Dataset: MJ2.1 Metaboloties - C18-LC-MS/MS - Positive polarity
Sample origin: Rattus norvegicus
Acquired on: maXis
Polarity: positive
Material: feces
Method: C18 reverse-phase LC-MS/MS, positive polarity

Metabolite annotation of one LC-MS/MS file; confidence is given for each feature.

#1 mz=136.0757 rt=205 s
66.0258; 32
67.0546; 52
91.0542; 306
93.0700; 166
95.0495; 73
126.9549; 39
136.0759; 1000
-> The ion is C8H10NO+.

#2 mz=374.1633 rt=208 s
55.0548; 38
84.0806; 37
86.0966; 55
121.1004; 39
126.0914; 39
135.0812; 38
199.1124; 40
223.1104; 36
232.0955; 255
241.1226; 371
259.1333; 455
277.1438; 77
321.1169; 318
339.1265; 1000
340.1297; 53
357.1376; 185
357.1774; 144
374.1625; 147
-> Likely formula C17H24O6S ([M+NH4]+, ion C17H28NO6S+).

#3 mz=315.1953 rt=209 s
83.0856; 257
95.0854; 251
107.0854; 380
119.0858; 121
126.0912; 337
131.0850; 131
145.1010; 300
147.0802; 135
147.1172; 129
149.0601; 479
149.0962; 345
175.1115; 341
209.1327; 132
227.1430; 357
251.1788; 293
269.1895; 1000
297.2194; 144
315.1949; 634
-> Main product ions: 269.1895 C19H25O+, 149.0601 C9H9O2+, 107.0854 C8H11+. The ion is C20H27O3+.
Chance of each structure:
- 0.16 CC(C)c1ccc2c(c1)C(=O)CC1C(C)(C(=O)O)CCCC21C as [M+H]+
- 0.11 12-Oxograndiflorenic acid, C=C1CC23CCC4C(C)(C(=O)O)CCCC4(C)C2=CC(=O)C1C3 as [M+H]+
- 0.04 C=C1C(=O)C23CCC4C5(C)CCCC4(OC5=O)C2(C)CCC1C3 as [M+H]+
- 0.04 9-Hydroxy-15-oxokaur-16-en-19-oic acid, C=C1C(=O)C23CCC4C(C)(C(=O)O)CCCC4(C)C2(O)CCC1C3 as [M+H-H2O]+
- 0.65 none of these

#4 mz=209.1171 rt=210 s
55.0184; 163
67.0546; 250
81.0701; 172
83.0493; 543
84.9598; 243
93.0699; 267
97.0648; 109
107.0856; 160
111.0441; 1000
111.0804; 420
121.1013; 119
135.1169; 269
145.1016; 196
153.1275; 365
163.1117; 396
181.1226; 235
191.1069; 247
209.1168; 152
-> Assigned ions: 111.0804 C7H11O+, 111.0441 C6H7O2+, 83.0493 C5H7O+. The ion is C12H17O3+.

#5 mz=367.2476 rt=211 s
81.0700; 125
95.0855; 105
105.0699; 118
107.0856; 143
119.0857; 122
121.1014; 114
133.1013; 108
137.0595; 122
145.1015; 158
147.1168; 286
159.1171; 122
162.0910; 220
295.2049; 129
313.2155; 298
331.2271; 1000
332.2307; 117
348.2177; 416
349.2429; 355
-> Likely formula C21H34O5 ([M+H]+, ion C21H35O5+). Likely class: Steroids and steroid derivatives.
Chance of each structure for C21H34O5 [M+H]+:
- 0.19 Cortolone, CC12CCC(O)CC1CCC1C2C(=O)CC2(C)C1CCC2(O)C(O)CO
- 0.03 CC12CC(=O)C3C(CCC4C(O)C(O)CCC43C)C1CCC2C(O)CO (in silico)
- 0.78 none of these

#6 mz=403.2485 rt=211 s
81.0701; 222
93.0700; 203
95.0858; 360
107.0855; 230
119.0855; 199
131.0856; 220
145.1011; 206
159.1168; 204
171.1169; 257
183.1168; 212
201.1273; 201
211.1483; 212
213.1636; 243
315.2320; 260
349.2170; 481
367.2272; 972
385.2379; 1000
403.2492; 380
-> The ion is C24H35O5+. Likely class: Steroids and steroid derivatives.

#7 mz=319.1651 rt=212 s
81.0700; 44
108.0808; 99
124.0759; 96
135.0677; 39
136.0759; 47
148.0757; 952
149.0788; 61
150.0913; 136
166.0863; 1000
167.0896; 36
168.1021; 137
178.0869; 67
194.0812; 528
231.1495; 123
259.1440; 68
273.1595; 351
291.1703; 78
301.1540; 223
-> Likely formula C17H22N2O4 ([M+H]+, ion C17H23N2O4+).

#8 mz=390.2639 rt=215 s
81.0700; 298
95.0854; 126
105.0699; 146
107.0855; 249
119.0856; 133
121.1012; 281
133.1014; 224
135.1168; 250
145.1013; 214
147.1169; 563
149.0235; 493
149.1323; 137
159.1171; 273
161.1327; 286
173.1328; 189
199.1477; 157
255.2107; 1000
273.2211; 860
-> The ion is C23H36NO4+.
